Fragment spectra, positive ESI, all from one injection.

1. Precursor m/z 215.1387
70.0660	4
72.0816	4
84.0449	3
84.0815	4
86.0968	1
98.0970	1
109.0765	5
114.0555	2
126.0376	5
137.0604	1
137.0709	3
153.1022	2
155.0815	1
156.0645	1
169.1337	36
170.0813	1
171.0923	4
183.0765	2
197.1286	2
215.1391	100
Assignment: Ion C10H19N2O3+, likely [M+H]+ of C10H18N2O3; structure open. Class: Carboxylic acids and derivatives. Estimated probability 0.91. Retention time: 1.6 min.
Peak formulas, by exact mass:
m/z 215.1391 C10H19N2O3+ (precursor)
m/z 197.1286 C10H17N2O2+ (H2O lost)
m/z 169.1337 C9H17N2O+ (CH2O2 lost)
m/z 153.1022 C8H13N2O+ (C2H6O2 lost)
m/z 137.0709 C7H9N2O+ (C3H10O2 lost)
m/z 114.0555 C5H8NO2+
m/z 109.0765 C6H9N2+
m/z 84.0815 C5H10N+
m/z 84.0449 C4H6NO+
m/z 72.0816 C4H10N+
m/z 70.0660 C4H8N+

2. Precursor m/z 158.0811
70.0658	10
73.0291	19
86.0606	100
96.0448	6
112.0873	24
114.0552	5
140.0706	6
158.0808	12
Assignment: The ion is C7H12NO3+. Estimated probability 1.00. Retention time: 1.3 min.
Peak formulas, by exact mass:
m/z 158.0808 C7H12NO3+ (precursor)
m/z 140.0706 C7H10NO2+ (H2O lost)
m/z 114.0552 C5H8NO2+ (C2H4O lost)
m/z 96.0448 C5H6NO+ (C2H6O2 lost)
m/z 86.0606 C4H8NO+ (C3H4O2 lost)
m/z 73.0291 C3H5O2+ (C4H7NO lost)
m/z 70.0658 C4H8N+ (C3H4O3 lost)

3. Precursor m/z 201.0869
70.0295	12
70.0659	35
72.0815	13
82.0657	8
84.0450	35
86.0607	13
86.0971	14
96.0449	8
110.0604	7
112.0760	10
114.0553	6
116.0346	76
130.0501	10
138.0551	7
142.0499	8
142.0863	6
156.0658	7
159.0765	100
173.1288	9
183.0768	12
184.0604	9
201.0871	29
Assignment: The ion is C8H13N2O4+. May be an in-source fragment. Estimated probability 0.99. Retention time: 1.9 min.
Peak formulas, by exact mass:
m/z 201.0871 C8H13N2O4+ (precursor)
m/z 184.0604 C8H10NO4+ (NH3 lost)
m/z 183.0768 C8H11N2O3+ (H2O lost)
m/z 159.0765 C6H11N2O3+ (C2H2O lost)
m/z 156.0658 C7H10NO3+ (CH3NO lost)
m/z 142.0863 C7H12NO2+ (CHNO2 lost)
m/z 142.0499 C6H8NO3+ (C2H5NO lost)
m/z 138.0551 C7H8NO2+ (CH5NO2 lost)
m/z 130.0501 C5H8NO3+ (C3H5NO lost)
m/z 116.0346 C4H6NO3+ (C4H7NO lost)
m/z 114.0553 C5H8NO2+ (C3H5NO2 lost)
m/z 112.0760 C6H10NO+ (C2H3NO3 lost)
m/z 110.0604 C6H8NO+ (C2H5NO3 lost)
m/z 96.0449 C5H6NO+
m/z 86.0971 C5H12N+
m/z 86.0607 C4H8NO+
m/z 84.0450 C4H6NO+
m/z 82.0657 C5H8N+
m/z 72.0815 C4H10N+
m/z 70.0659 C4H8N+
m/z 70.0295 C3H4NO+

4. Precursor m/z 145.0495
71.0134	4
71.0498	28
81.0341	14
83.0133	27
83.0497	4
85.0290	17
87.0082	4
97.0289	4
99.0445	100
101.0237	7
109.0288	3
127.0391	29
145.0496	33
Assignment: The ion is C6H9O4+. Estimated probability 1.00. Retention time: 1.6 min.
Peak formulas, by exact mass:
m/z 145.0496 C6H9O4+ (precursor)
m/z 127.0391 C6H7O3+ (H2O lost)
m/z 101.0237 C4H5O3+ (C2H4O lost)
m/z 99.0445 C5H7O2+ (CH2O2 lost)
m/z 85.0290 C4H5O2+ (C2H4O2 lost)
m/z 83.0497 C5H7O+ (CH2O3 lost)
m/z 83.0133 C4H3O2+ (C2H6O2 lost)
m/z 81.0341 C5H5O+ (CH2O2 + H2O lost)
m/z 71.0498 C4H7O+ (C2H2O3 lost)
m/z 71.0134 C3H3O2+ (C3H6O2 lost)

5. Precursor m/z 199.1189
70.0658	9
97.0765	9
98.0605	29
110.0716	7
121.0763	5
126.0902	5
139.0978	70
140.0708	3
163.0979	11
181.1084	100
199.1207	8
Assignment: Ion C8H15N4O2+, likely [M+H]+ of C8H14N4O2; structure open. Estimated probability 0.88. Retention time: 1.6 min.
Peak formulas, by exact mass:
m/z 199.1207 C8H15N4O2+ (precursor)
m/z 181.1084 C8H13N4O+ (H2O lost)
m/z 163.0979 C8H11N4+ (2 H2O lost)
m/z 139.0978 C6H11N4+ (C2H4O2 lost)
m/z 121.0763 C7H9N2+ (CH6N2O2 lost)
m/z 110.0716 C5H8N3+ (C3H7NO2 lost)
m/z 98.0605 C5H8NO+
m/z 97.0765 C5H9N2+
m/z 70.0658 C4H8N+

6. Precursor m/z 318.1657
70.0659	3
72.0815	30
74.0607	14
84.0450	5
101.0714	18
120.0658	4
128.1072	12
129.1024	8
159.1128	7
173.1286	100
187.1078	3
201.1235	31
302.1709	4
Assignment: Ion C13H24N3O6+, likely [M+H]+ of C13H23N3O6; structure open. Estimated probability 0.91. Retention time: 1.8 min.
Peak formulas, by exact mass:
m/z 201.1235 C9H17N2O3+
m/z 173.1286 C8H17N2O2+
m/z 159.1128 C7H15N2O2+
m/z 129.1024 C6H13N2O+
m/z 128.1072 C7H14NO+
m/z 101.0714 C4H9N2O+
m/z 84.0450 C4H6NO+
m/z 74.0607 C3H8NO+
m/z 72.0815 C4H10N+

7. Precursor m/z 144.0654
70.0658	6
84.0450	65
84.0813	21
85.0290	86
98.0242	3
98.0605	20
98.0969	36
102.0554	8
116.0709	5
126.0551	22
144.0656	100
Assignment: The ion is C6H10NO3+. Estimated probability 1.00. Retention time: 1.6 min.
Peak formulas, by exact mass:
m/z 144.0656 C6H10NO3+ (precursor)
m/z 126.0551 C6H8NO2+ (H2O lost)
m/z 116.0709 C5H10NO2+ (CO lost)
m/z 102.0554 C4H8NO2+ (C2H2O lost)
m/z 98.0605 C5H8NO+ (CH2O2 lost)
m/z 85.0290 C4H5O2+ (C2H5NO lost)
m/z 84.0450 C4H6NO+ (C2H4O2 lost)
m/z 70.0658 C4H8N+ (C2H2O3 lost)

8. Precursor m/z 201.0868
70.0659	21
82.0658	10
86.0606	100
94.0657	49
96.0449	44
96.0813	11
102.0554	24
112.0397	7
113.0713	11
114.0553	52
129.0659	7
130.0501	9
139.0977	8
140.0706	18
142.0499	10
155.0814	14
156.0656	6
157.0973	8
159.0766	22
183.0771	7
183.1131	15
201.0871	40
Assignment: The ion is C8H13N2O4+. Estimated probability 0.99. Retention time: 1.5 min.
Ranked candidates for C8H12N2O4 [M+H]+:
NC(CC1CN2C(=O)CC2O1)C(=O)O (0.16)
none of these (0.84)
Peak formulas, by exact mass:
m/z 201.0871 C8H13N2O4+ (precursor)
m/z 183.0771 C8H11N2O3+ (H2O lost)
m/z 159.0766 C6H11N2O3+ (C2H2O lost)
m/z 157.0973 C7H13N2O2+ (CO2 lost)
m/z 156.0656 C7H10NO3+ (CH3NO lost)
m/z 155.0814 C7H11N2O2+ (CH2O2 lost)
m/z 142.0499 C6H8NO3+ (C2H5NO lost)
m/z 140.0706 C7H10NO2+ (CH3NO2 lost)
m/z 130.0501 C5H8NO3+ (C3H5NO lost)
m/z 129.0659 C5H9N2O2+ (C3H4O2 lost)
m/z 114.0553 C5H8NO2+ (C3H5NO2 lost)
m/z 113.0713 C5H9N2O+ (C3H4O3 lost)
m/z 112.0397 C5H6NO2+ (C3H7NO2 lost)
m/z 102.0554 C4H8NO2+ (C4H5NO2 lost)
m/z 96.0813 C6H10N+
m/z 96.0449 C5H6NO+
m/z 94.0657 C6H8N+
m/z 86.0606 C4H8NO+
m/z 82.0658 C5H8N+
m/z 70.0659 C4H8N+

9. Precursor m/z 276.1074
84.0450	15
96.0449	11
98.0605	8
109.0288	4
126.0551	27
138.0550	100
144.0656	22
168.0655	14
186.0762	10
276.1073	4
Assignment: The ion is C11H18NO7+. Estimated probability 1.00. Retention time: 1.5 min.
Peak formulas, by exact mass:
m/z 276.1073 C11H18NO7+ (precursor)
m/z 186.0762 C8H12NO4+ (C3H6O3 lost)
m/z 168.0655 C8H10NO3+
m/z 144.0656 C6H10NO3+
m/z 138.0550 C7H8NO2+
m/z 126.0551 C6H8NO2+
m/z 98.0605 C5H8NO+
m/z 96.0449 C5H6NO+
m/z 84.0450 C4H6NO+

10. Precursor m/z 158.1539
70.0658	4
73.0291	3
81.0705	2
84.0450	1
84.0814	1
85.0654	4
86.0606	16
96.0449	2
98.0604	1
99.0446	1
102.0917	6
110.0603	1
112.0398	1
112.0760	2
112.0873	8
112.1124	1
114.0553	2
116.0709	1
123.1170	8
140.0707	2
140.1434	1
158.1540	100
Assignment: The ion is C9H20NO+. Estimated probability 0.97. Retention time: 1.5 min.
Peak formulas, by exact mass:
m/z 158.1540 C9H20NO+ (precursor)
m/z 140.1434 C9H18N+ (H2O lost)
m/z 123.1170 C9H15+ (H2O + NH3 lost)
m/z 112.1124 C7H14N+ (C2H6O lost)
m/z 102.0917 C5H12NO+ (C4H8 lost)
m/z 86.0606 C4H8NO+ (C5H12 lost)
m/z 85.0654 C5H9O+ (C4H11N lost)
m/z 84.0814 C5H10N+ (C4H10O lost)
m/z 81.0705 C6H9+ (C3H11NO lost)
m/z 70.0658 C4H8N+ (C5H12O lost)

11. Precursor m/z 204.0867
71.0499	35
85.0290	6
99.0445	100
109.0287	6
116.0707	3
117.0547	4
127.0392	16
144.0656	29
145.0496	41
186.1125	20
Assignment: The ion is C8H14NO5+. Estimated probability 1.00. Retention time: 1.6 min.
Peak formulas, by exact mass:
m/z 145.0496 C6H9O4+ (C2H5NO lost)
m/z 144.0656 C6H10NO3+ (C2H4O2 lost)
m/z 127.0392 C6H7O3+ (C2H7NO2 lost)
m/z 117.0547 C5H9O3+ (C3H5NO2 lost)
m/z 109.0287 C6H5O2+ (C2H9NO3 lost)
m/z 99.0445 C5H7O2+
m/z 85.0290 C4H5O2+
m/z 71.0499 C4H7O+

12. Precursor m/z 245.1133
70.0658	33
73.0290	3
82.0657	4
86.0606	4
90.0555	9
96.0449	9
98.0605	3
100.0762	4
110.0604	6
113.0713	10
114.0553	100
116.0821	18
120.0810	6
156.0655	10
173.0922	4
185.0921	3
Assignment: The ion is C10H17N2O5+. Class: Carboxylic acids and derivatives. Estimated probability 0.99. Retention time: 1.5 min.
Peak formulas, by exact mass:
m/z 173.0922 C7H13N2O3+ (C3H4O2 lost)
m/z 156.0655 C7H10NO3+ (C3H7NO2 lost)
m/z 120.0810 C8H10N+
m/z 114.0553 C5H8NO2+
m/z 113.0713 C5H9N2O+
m/z 110.0604 C6H8NO+
m/z 100.0762 C5H10NO+
m/z 96.0449 C5H6NO+
m/z 90.0555 C3H8NO2+
m/z 70.0658 C4H8N+

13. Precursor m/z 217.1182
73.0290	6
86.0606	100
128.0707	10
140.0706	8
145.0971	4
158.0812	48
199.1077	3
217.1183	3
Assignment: The ion is C9H17N2O4+. Class: Carboxylic acids and derivatives. May be an in-source fragment. Estimated probability 1.00. Retention time: 2.0 min.
Peak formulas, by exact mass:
m/z 217.1183 C9H17N2O4+ (precursor)
m/z 158.0812 C7H12NO3+ (C2H5NO lost)
m/z 140.0706 C7H10NO2+ (C2H7NO2 lost)
m/z 128.0707 C6H10NO2+ (C3H7NO2 lost)
m/z 86.0606 C4H8NO+
m/z 73.0290 C3H5O2+

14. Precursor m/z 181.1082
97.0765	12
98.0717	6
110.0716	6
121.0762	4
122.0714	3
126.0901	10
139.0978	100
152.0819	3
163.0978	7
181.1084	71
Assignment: The ion is C8H13N4O+. Estimated probability 1.00. Retention time: 1.5 min.
Peak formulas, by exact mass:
m/z 181.1084 C8H13N4O+ (precursor)
m/z 163.0978 C8H11N4+ (H2O lost)
m/z 139.0978 C6H11N4+ (C2H2O lost)
m/z 110.0716 C5H8N3+ (C3H5NO lost)
m/z 98.0717 C4H8N3+ (C4H5NO lost)
m/z 97.0765 C5H9N2+ (C3H4N2O lost)

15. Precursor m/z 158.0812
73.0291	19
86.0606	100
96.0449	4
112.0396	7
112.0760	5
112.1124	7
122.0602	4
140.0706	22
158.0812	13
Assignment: The ion is C7H12NO3+. Estimated probability 1.00. Retention time: 2.1 min.
Peak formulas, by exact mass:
m/z 158.0812 C7H12NO3+ (precursor)
m/z 140.0706 C7H10NO2+ (H2O lost)
m/z 122.0602 C7H8NO+ (2 H2O lost)
m/z 112.0760 C6H10NO+ (CH2O2 lost)
m/z 112.0396 C5H6NO2+ (C2H6O lost)
m/z 86.0606 C4H8NO+ (C3H4O2 lost)
m/z 73.0291 C3H5O2+ (C4H7NO lost)

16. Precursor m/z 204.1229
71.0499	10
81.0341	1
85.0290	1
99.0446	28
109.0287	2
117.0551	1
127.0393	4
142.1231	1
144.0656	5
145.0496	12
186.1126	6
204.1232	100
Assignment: The ion is C9H18NO4+. Estimated probability 1.00. Retention time: 1.3 min.
Peak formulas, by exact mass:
m/z 204.1232 C9H18NO4+ (precursor)
m/z 186.1126 C9H16NO3+ (H2O lost)
m/z 145.0496 C6H9O4+ (C3H9N lost)
m/z 144.0656 C6H10NO3+ (C3H8O lost)
m/z 127.0393 C6H7O3+ (C3H11NO lost)
m/z 109.0287 C6H5O2+ (C3H13NO2 lost)
m/z 99.0446 C5H7O2+
m/z 85.0290 C4H5O2+
m/z 71.0499 C4H7O+

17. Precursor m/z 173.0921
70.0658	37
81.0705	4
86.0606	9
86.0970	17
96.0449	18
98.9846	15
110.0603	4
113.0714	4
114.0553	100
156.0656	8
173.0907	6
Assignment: The ion is C7H13N2O3+. May be an in-source fragment. Estimated probability 0.99. Retention time: 2.1 min.
Peak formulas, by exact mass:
m/z 173.0907 C7H13N2O3+ (precursor)
m/z 156.0656 C7H10NO3+ (NH3 lost)
m/z 114.0553 C5H8NO2+ (C2H5NO lost)
m/z 96.0449 C5H6NO+ (C2H7NO2 lost)
m/z 86.0970 C5H12N+ (C2HNO3 lost)
m/z 86.0606 C4H8NO+ (C3H5NO2 lost)
m/z 81.0705 C6H9+ (CH4N2O3 lost)
m/z 70.0658 C4H8N+

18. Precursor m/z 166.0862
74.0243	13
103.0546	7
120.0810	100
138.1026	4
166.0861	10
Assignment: The ion is C9H12NO2+. Class: Carboxylic acids and derivatives. Estimated probability 1.00. Retention time: 1.3 min.
Peak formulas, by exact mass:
m/z 166.0861 C9H12NO2+ (precursor)
m/z 120.0810 C8H10N+ (CH2O2 lost)
m/z 103.0546 C8H7+ (CH5NO2 lost)
m/z 74.0243 C2H4NO2+ (C7H8 lost)

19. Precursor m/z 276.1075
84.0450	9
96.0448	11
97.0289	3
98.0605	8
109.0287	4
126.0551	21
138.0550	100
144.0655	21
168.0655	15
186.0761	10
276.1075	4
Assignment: The ion is C11H18NO7+. Class: Organooxygen compounds. Estimated probability 1.00. Retention time: 1.9 min.
Peak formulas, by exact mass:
m/z 276.1075 C11H18NO7+ (precursor)
m/z 186.0761 C8H12NO4+ (C3H6O3 lost)
m/z 168.0655 C8H10NO3+
m/z 144.0655 C6H10NO3+
m/z 138.0550 C7H8NO2+
m/z 126.0551 C6H8NO2+
m/z 98.0605 C5H8NO+
m/z 96.0448 C5H6NO+
m/z 84.0450 C4H6NO+

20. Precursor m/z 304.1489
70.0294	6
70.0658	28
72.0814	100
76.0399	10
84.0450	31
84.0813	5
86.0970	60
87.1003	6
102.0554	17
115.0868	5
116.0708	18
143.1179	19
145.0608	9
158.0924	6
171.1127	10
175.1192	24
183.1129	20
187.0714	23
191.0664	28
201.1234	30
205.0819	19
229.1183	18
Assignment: Ion C12H22N3O6+, likely [M+H]+ of C12H21N3O6; structure open. Estimated probability 0.95. Retention time: 1.7 min.
Ranked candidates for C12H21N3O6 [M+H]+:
Val-Glu-Gly, CC(C)C(N)C(=O)NC(CCC(=O)O)C(=O)NCC(=O)O (0.12)
none of these (0.88)
Peak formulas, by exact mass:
m/z 229.1183 C10H17N2O4+ (C2H5NO2 lost)
m/z 205.0819 C7H13N2O5+ (C5H9NO lost)
m/z 201.1234 C9H17N2O3+
m/z 191.0664 C6H11N2O5+
m/z 187.0714 C7H11N2O4+
m/z 183.1129 C9H15N2O2+
m/z 171.1127 C8H15N2O2+
m/z 158.0924 C6H12N3O2+
m/z 145.0608 C5H9N2O3+
m/z 143.1179 C7H15N2O+
m/z 116.0708 C5H10NO2+
m/z 115.0868 C5H11N2O+
m/z 102.0554 C4H8NO2+
m/z 86.0970 C5H12N+
m/z 84.0813 C5H10N+
m/z 84.0450 C4H6NO+
m/z 76.0399 C2H6NO2+
m/z 72.0814 C4H10N+
m/z 70.0658 C4H8N+
m/z 70.0294 C3H4NO+

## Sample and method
Sample origin: Streptomyces clavuligerus
Instrument: Q Exactive
Run details: medium: SY; extract: PBS; genotype: wild type
Title: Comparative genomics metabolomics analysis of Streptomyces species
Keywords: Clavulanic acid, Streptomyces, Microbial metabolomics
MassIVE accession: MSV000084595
